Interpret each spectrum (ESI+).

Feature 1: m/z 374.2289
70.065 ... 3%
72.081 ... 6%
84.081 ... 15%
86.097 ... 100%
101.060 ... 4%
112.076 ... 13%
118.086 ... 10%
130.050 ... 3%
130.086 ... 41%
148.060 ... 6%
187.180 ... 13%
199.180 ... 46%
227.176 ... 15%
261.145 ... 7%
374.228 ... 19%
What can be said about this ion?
C17H32N3O6+; most likely C17H31N3O6 as [M+H]+. No structure assigned. Estimated probability 0.94. RT 59 s.
Annotated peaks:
m/z 72.081 C4H10N+
m/z 84.081 C5H10N+
m/z 86.097 C5H12N+
m/z 112.076 C6H10NO+
m/z 118.086 C5H12NO2+
m/z 130.086 C6H12NO2+
m/z 148.060 C5H10NO4+
m/z 187.180 C10H23N2O+
m/z 199.180 C11H23N2O+
m/z 227.176 C12H23N2O2+
m/z 261.145 C11H21N2O5+
m/z 374.228 precursor
Possible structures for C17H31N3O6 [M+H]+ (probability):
Ile-Ile-Glu, CCC(C)C(N)C(=O)NC(C(=O)NC(CCC(=O)O)C(=O)O)C(C)CC: 0.06
Leu-Leu-Glu, CC(C)CC(N)C(=O)NC(CC(C)C)C(=O)NC(CCC(=O)O)C(=O)O: 0.06
Ile-Leu-Glu, CCC(C)C(N)C(=O)NC(CC(C)C)C(=O)NC(CCC(=O)O)C(=O)O: 0.05
not listed: 0.83

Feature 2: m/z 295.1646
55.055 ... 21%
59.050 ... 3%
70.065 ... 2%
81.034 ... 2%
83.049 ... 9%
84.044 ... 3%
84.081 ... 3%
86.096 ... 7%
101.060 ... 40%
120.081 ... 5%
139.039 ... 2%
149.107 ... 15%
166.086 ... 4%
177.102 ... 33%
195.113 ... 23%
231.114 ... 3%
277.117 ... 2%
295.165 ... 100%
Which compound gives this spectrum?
The ion is C15H23N2O4+. Estimated probability 0.95. RT 60 s.
Annotated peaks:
m/z 55.055 C4H7+
m/z 59.050 C3H7O+
m/z 70.065 C4H8N+
m/z 81.034 C5H5O+
m/z 83.049 C5H7O+
m/z 84.044 C4H6NO+
m/z 84.081 C5H10N+
m/z 86.096 C5H12N+
m/z 101.060 C5H9O2+
m/z 120.081 C8H10N+
m/z 139.039 C7H7O3+
m/z 149.107 C9H13N2+
m/z 166.086 C9H12NO2+
m/z 177.102 C10H13N2O+
m/z 195.113 C10H15N2O2+
m/z 231.114 C13H15N2O2+ (loss of C2H8O2)
m/z 295.165 precursor

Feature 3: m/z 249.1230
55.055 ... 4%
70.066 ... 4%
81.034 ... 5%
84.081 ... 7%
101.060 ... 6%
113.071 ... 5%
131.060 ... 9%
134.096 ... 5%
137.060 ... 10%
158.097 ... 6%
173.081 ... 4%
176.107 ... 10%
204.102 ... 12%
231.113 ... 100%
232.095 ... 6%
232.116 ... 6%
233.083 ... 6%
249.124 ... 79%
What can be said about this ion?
The ion is C13H17N2O3+. Estimated probability 0.97. RT 63 s.
Annotated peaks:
m/z 55.055 C4H7+
m/z 70.066 C4H8N+
m/z 81.034 C5H5O+
m/z 84.081 C5H10N+
m/z 101.060 C5H9O2+
m/z 113.071 C5H9N2O+
m/z 131.060 C8H7N2+
m/z 134.096 C9H12N+
m/z 137.060 C8H9O2+
m/z 158.097 C11H12N+ (loss of C2H5NO3)
m/z 176.107 C11H14NO+ (loss of C2H3NO2)
m/z 204.102 C12H14NO2+ (loss of CH3NO)
m/z 231.113 C13H15N2O2+ (loss of H2O)
m/z 249.124 precursor

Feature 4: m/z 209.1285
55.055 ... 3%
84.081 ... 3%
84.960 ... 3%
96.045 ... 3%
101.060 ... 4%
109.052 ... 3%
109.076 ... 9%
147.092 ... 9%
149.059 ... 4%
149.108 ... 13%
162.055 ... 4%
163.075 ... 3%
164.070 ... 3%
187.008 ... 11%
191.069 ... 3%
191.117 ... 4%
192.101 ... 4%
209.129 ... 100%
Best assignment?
The ion is C11H17N2O2+. Estimated probability 0.98. RT 63 s.
Annotated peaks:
m/z 55.055 C4H7+
m/z 84.081 C5H10N+
m/z 96.045 C5H6NO+
m/z 101.060 C5H9O2+
m/z 109.052 C6H7NO+•
m/z 109.076 C6H9N2+
m/z 147.092 C9H11N2+ (loss of C2H6O2)
m/z 149.059 C9H9O2+ (loss of C2H8N2)
m/z 149.108 C9H13N2+ (loss of C2H4O2)
m/z 163.075 C10H11O2+ (loss of CH6N2)
m/z 164.070 C9H10NO2+ (loss of C2H7N)
m/z 191.117 C11H15N2O+ (loss of H2O)
m/z 209.129 precursor

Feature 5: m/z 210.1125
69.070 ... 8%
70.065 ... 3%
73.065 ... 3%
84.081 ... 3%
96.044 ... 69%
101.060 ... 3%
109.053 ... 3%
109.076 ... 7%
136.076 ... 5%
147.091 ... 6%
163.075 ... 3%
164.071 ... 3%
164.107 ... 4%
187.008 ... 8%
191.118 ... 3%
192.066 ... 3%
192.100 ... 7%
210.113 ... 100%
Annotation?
The ion is C11H16NO3+. Estimated probability 0.94. RT 65 s.
Annotated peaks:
m/z 69.070 C5H9+
m/z 73.065 C4H9O+
m/z 96.044 C5H6NO+
m/z 101.060 C5H9O2+
m/z 136.076 C8H10NO+ (loss of C3H6O2)
m/z 164.071 C9H10NO2+ (loss of C2H6O)
m/z 164.107 C10H14NO+ (loss of CH2O2)
m/z 210.113 precursor
Possible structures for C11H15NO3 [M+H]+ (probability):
CCC(C)C(C(=O)O)n1ccccc1=O (in silico): 0.15
2-(2-formylpyrrol-1-yl)-3-methylpentanoic acid, CCC(C)C(C(=O)O)n1cccc1C=O: 0.05
not listed: 0.80

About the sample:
Source: Homo sapiens
Mass spectrometer: Q Exactive
Study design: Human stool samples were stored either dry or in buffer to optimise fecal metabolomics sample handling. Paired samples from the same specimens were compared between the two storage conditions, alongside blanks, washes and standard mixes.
This injection: method: C18 RP UHPLC positive, Q Exactive; material: stool; treatment: stored dry (no buffer)
Title: Neurogerm Core buffer-stored samples.
